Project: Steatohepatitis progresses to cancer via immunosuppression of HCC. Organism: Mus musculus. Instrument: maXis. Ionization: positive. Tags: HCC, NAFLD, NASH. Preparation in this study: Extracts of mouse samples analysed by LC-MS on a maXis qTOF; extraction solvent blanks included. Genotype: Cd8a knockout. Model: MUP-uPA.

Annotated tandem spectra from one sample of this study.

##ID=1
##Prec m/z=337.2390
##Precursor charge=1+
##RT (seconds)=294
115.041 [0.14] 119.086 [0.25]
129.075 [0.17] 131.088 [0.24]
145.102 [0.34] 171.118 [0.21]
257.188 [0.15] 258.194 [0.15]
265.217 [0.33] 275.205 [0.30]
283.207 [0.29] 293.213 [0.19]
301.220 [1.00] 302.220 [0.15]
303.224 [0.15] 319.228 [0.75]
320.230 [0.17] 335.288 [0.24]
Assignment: The ion is C20H33O4+. Confidence 1.00.
Peak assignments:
  115.041 C5H7O3+
  119.086 C9H11+
  131.088 C10H11+
  145.102 C11H13+
  171.118 C13H15+
  265.217 C17H29O2+ loss of C3H4O2
  275.205 C18H27O2+ loss of C2H6O2
  283.207 C20H27O+ loss of 3 H2O
  293.213 C18H29O3+ loss of C2H4O
  301.220 C20H29O2+ loss of 2 H2O
  319.228 C20H31O3+ loss of H2O

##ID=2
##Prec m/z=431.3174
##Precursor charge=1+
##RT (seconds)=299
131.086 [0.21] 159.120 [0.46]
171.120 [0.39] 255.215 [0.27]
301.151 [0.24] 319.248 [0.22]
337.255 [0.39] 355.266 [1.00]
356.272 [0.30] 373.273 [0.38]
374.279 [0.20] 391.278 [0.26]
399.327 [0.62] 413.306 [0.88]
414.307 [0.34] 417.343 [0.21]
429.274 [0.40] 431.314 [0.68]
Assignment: The ion is C27H43O4+. Confidence 0.96.
Peak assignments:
  131.086 C10H11+
  159.120 C12H15+
  255.215 C19H27+
  319.248 C24H31+
  337.255 C24H33O+ loss of C3H10O3
  355.266 C24H35O2+ loss of C3H8O2
  373.273 C24H37O3+ loss of C3H6O
  413.306 C27H41O3+ loss of H2O
  431.314 C27H43O4+ precursor

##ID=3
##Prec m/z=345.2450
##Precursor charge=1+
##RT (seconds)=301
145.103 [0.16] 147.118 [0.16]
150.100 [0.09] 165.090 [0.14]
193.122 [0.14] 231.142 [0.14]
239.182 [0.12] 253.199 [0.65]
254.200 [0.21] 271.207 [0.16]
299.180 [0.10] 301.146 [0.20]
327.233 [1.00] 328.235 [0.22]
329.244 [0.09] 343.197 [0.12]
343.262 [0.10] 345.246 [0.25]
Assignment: Best ion formula, uncertain: C22H33O3+. Confidence 0.84.
Peak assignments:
  145.103 C11H13+
  147.118 C11H15+
  165.090 C10H13O2+
  193.122 C12H17O2+
  231.142 C15H19O2+
  239.182 C18H23+
  253.199 C19H25+ loss of C3H8O3
  271.207 C19H27O+ loss of C3H6O2
  327.233 C22H31O2+ loss of H2O
  345.246 C22H33O3+ precursor

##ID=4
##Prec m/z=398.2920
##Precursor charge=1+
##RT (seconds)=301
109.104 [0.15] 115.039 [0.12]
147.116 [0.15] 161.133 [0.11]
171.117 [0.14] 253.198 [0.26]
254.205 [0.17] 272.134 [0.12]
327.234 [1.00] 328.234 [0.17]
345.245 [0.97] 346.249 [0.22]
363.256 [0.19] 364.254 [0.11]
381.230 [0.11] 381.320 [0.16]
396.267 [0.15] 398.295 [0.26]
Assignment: The ion is C22H40NO5+. Class: Steroids and steroid derivatives. Confidence 0.98.
Peak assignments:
  109.104 C8H13+
  115.039 C5H7O3+
  147.116 C11H15+
  161.133 C12H17+
  171.117 C13H15+
  253.198 C19H25+
  327.234 C22H31O2+ loss of H9NO3
  345.245 C22H33O3+ loss of 2 H2O + NH3
  363.256 C22H35O4+ loss of H2O + NH3
  364.254 C21H34NO4+ loss of CH6O
  398.295 C22H40NO5+ precursor

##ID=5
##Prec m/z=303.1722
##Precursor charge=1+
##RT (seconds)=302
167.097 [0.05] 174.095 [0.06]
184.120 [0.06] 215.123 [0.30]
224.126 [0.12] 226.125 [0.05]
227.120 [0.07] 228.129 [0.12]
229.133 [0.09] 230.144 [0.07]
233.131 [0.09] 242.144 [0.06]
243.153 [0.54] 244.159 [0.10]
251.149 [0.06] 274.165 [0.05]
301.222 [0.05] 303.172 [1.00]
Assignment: Ion C17H23N2O3+, likely [M+H]+ of C17H22N2O3; structure open. Confidence 0.92.
Candidates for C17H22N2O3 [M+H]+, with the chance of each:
  CCC1=C(C)C(=O)NC1=Cc1[nH]c(C)c(CCC(=O)O)c1C (15%)
  CCC1=C(CC)C(=Cc2[nH]cc(CCC(=O)O)c2C)NC1=O (5%)
  CCC1=C(C)C(=O)NC1=Cc1cc(C)c(CCCC(=O)O)[nH]1 (3%)
  not listed (77%)
Peak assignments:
  226.125 C15H16NO+ loss of C2H7NO2
  227.120 C14H15N2O+ loss of C3H8O2
  229.133 C14H17N2O+ loss of C3H6O2
  233.131 C13H17N2O2+ loss of C4H6O
  243.153 C15H19N2O+ loss of C2H4O2
  303.172 C17H23N2O3+ precursor

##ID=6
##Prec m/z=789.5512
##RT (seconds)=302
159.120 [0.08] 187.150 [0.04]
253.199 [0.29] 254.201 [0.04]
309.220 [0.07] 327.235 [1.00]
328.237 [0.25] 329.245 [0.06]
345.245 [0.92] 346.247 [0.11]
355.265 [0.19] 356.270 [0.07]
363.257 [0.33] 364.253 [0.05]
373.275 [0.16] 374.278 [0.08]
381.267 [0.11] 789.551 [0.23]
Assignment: Not annotated.

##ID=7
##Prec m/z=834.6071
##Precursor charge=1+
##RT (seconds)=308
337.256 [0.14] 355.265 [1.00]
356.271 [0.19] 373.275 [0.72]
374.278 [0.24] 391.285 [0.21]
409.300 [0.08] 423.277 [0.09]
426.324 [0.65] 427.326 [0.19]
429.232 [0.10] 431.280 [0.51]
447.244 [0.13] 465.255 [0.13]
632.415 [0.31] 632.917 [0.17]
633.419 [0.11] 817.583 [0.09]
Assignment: The ion is C48H84NO10+. Class: Steroids and steroid derivatives. Confidence 0.97.
Peak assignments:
  337.256 C24H33O+
  355.265 C24H35O2+
  373.275 C24H37O3+
  391.285 C24H39O4+
  409.300 C24H41O5+
  423.277 C24H39O6+
  426.324 C24H44NO5+
  429.232 C25H33O6+
  447.244 C25H35O7+
  465.255 C25H37O8+
  632.415 C36H58NO8+
  817.583 C48H81O10+ loss of NH3

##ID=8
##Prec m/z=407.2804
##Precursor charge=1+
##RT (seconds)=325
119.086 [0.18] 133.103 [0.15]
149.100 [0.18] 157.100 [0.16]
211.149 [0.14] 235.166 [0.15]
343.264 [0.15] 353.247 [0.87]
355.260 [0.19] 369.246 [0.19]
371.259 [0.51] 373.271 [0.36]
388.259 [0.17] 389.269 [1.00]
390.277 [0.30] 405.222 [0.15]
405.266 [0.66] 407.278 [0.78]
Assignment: The ion is C24H39O5+. Possibly formed in the source. Confidence 0.98.
Peak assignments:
  119.086 C9H11+
  133.103 C10H13+
  157.100 C12H13+
  211.149 C16H19+
  343.264 C23H35O2+ loss of CH2O2 + H2O
  353.247 C24H33O2+ loss of 3 H2O
  371.259 C24H35O3+ loss of 2 H2O
  389.269 C24H37O4+ loss of H2O
  407.278 C24H39O5+ precursor
